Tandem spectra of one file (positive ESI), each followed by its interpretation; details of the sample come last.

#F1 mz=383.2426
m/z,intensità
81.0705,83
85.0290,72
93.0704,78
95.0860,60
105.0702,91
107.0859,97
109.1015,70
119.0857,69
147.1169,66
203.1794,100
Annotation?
Composition C21H35O6+; not identified further. Likely class: Prenol lipids. (p = 1.00). Collision energy 27.5.
Annotated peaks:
- m/z 81.0705 C6H9+
- m/z 85.0290 C4H5O2+
- m/z 93.0704 C7H9+
- m/z 95.0860 C7H11+
- m/z 105.0702 C8H9+
- m/z 107.0859 C8H11+
- m/z 109.1015 C8H13+
- m/z 119.0857 C9H11+
- m/z 147.1169 C11H15+
- m/z 203.1794 C15H23+

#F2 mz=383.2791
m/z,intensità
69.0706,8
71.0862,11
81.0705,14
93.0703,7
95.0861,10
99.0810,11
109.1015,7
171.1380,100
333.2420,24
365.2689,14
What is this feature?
Ion C22H39O5+, likely [M+H]+ of C22H38O5; structure open. (p = 0.85). Collision energy 27.5.
Ranked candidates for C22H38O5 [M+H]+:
- misoprostol, CCCCC(C)(O)CC=CC1C(O)CC(=O)C1CCCCCCC(=O)OC, p=0.27
- 1a,1b-dihomo Prostaglandin E1, CCCCCC(O)C=CC1C(O)CC(=O)C1CCCCCCCCC(=O)O, p=0.04
- none of these, p=0.69
Annotated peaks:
- m/z 69.0706 C5H9+
- m/z 71.0862 C5H11+
- m/z 81.0705 C6H9+
- m/z 93.0703 C7H9+
- m/z 95.0861 C7H11+
- m/z 99.0810 C6H11O+
- m/z 109.1015 C8H13+
- m/z 171.1380 C10H19O2+
- m/z 333.2420 C21H33O3+ (loss of CH6O2)
- m/z 365.2689 C22H37O4+ (loss of H2O)

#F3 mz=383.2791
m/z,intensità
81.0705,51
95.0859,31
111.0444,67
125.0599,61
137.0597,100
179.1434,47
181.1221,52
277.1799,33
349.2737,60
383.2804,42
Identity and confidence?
Ion C22H39O5+, likely [M+H]+ of C22H38O5; structure open. (p = 0.85). Collision energy 27.5.
Annotated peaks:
- m/z 81.0705 C6H9+
- m/z 95.0859 C7H11+
- m/z 111.0444 C6H7O2+
- m/z 125.0599 C7H9O2+
- m/z 137.0597 C8H9O2+
- m/z 179.1434 C12H19O+
- m/z 181.1221 C11H17O2+
- m/z 383.2804 C22H39O5+ precursor

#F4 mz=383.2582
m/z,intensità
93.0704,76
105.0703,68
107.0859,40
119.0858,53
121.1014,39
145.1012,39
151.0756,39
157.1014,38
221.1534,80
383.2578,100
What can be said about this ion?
Composition C25H35O3+; not identified further. Likely class: Prenol lipids. (p = 1.00). Collision energy 27.5.
Annotated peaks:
- m/z 93.0704 C7H9+
- m/z 105.0703 C8H9+
- m/z 107.0859 C8H11+
- m/z 119.0858 C9H11+
- m/z 121.1014 C9H13+
- m/z 145.1012 C11H13+
- m/z 151.0756 C9H11O2+
- m/z 157.1014 C12H13+
- m/z 221.1534 C14H21O2+
- m/z 383.2578 C25H35O3+ precursor

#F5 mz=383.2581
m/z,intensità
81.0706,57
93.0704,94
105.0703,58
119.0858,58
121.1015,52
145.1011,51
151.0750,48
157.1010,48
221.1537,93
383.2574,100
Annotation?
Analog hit: 5-[2-(furan-3-yl)ethyl]-8-hydroxy-5,6,8a-trimethyl-3,4,4a,6,7,8-hexahydronaphthalene-1-carboxylic acid | CC1CC(O)C2(C)C(C(=O)O)=CCCC2C1(C)CCc1ccoc1 | [M+H-H2O]+ | delta +68.0626 | +C5H8. That gives C25H35O3+. The link is tentative. Collision energy 27.5.
Annotated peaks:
- m/z 81.0706 C6H9+
- m/z 93.0704 C7H9+
- m/z 105.0703 C8H9+
- m/z 119.0858 C9H11+
- m/z 121.1015 C9H13+
- m/z 145.1011 C11H13+
- m/z 157.1010 C12H13+
- m/z 383.2574 C25H35O3+ precursor

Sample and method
Species named by the depositors: Rostellularia procumbens
Instrument: Q Exactive
Data set: Reference metabolome of Rostellularia procumbens, several tissues, redundant spectra removed
